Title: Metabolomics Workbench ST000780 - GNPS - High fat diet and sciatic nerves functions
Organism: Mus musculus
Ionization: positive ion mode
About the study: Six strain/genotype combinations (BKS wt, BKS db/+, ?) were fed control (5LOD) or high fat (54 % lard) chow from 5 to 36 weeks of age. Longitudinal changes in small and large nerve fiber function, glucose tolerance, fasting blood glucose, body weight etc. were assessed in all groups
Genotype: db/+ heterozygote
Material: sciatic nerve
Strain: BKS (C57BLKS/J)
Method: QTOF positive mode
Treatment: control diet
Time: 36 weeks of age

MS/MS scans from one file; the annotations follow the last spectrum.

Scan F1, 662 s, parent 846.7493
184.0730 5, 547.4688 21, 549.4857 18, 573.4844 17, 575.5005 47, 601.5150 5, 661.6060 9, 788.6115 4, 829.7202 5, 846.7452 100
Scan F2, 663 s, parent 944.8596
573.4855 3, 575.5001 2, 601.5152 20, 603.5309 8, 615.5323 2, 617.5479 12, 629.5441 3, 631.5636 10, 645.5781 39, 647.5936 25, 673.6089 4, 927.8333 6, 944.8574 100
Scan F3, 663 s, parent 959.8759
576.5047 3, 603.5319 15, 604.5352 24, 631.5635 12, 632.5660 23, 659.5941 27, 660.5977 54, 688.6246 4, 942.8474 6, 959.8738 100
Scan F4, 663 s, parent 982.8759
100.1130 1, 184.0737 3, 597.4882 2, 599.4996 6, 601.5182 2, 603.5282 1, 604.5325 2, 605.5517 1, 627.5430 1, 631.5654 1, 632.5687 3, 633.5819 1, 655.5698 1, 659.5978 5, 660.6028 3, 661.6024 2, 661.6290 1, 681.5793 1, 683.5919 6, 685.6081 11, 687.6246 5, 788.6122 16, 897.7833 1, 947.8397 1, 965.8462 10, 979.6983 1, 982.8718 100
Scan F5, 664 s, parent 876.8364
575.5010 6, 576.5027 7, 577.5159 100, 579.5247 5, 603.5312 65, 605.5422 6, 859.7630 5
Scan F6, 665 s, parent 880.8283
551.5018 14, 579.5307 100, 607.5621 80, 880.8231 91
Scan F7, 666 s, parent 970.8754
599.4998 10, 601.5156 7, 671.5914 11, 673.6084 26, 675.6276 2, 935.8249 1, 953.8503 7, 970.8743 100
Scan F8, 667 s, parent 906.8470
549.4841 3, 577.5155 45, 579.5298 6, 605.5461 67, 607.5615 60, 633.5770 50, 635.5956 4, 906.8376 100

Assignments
F1 (846.7493): Lipid: TG 50:3 (C53H96O6, [M+NH4]+). Only the total of carbons and double bonds is known.
Fragment ions: m/z 846.7452 C53H100NO6+ precursor; m/z 575.5005 C37H67O4+; m/z 573.4844 C37H65O4+; m/z 549.4857 C35H65O4+; m/z 547.4688 C35H63O4+
F2 (944.8596): [M+NH4]+ of TG 57:3, C60H110O6 (rule-based lipid annotation). Sum composition; the individual chains are not resolved.
Fragment ions: m/z 944.8574 C60H114NO6+ precursor; m/z 927.8333 C60H111O6+ loss of NH3; m/z 673.6089 C44H81O4+; m/z 647.5936 C42H79O4+; m/z 645.5781 C42H77O4+; m/z 631.5636 C41H75O4+; m/z 617.5479 C40H73O4+; m/z 615.5323 C40H71O4+; m/z 603.5309 C39H71O4+; m/z 575.5001 C37H67O4+; m/z 573.4855 C37H65O4+
F3 (959.8759): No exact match. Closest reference: TG 56:3 ([M+NH4]+ 930.8484), shifted by +29.0265 (+CH3N). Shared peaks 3, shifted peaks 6. Ion C60H115N2O6+, neutral C60H111NO6. The formula is firmer than the structure.
Fragment ions: m/z 959.8738 C60H115N2O6+ precursor; m/z 942.8474 C60H112NO6+ loss of NH3; m/z 688.6246 C44H82NO4+
F4 (982.8759): Formula only (level 4): ion C63H116NO6+; adduct uncertain.
Fragment ions: m/z 982.8718 C63H116NO6+ precursor; m/z 947.8397 C63H111O5+ loss of H2O + NH3; m/z 687.6246 C45H83O4+; m/z 681.5793 C45H77O4+; m/z 661.6290 C47H81O+; m/z 660.6028 C43H80O4+•; m/z 659.5978 C43H79O4+; m/z 655.5698 C43H75O4+; m/z 633.5819 C41H77O4+; m/z 631.5654 C41H75O4+; m/z 605.5517 C39H73O4+; m/z 604.5325 C38H70NO4+; m/z 601.5182 C39H69O4+; m/z 597.4882 C39H65O4+; m/z 184.0737 C9H12O4+•; m/z 100.1130 C6H14N+
F5 (876.8364): Ion C56H110NO5+, likely [M+NH4]+ of C56H106O5; structure open. Class: Glycerolipids.
Fragment ions: m/z 577.5159 C37H69O4+
F6 (880.8283): Level 3: TG 52:0 | C55H106O6 | [M+NH4]+. Sum composition; the individual chains are not resolved.
Fragment ions: m/z 880.8231 C55H110NO6+ precursor; m/z 551.5018 C35H67O4+
F7 (970.8754): [M+NH4]+ of TG 59:4, C62H112O6 (rule-based lipid annotation). Sum composition; the individual chains are not resolved.
Fragment ions: m/z 970.8743 C62H116NO6+ precursor; m/z 953.8503 C62H113O6+ loss of NH3; m/z 675.6276 C44H83O4+; m/z 601.5156 C39H69O4+; m/z 599.4998 C39H67O4+
F8 (906.8470): Level 3: TG 54:1 | C57H108O6 | [M+NH4]+. Sum composition; the individual chains are not resolved.
Fragment ions: m/z 635.5956 C41H79O4+; m/z 577.5155 C37H69O4+
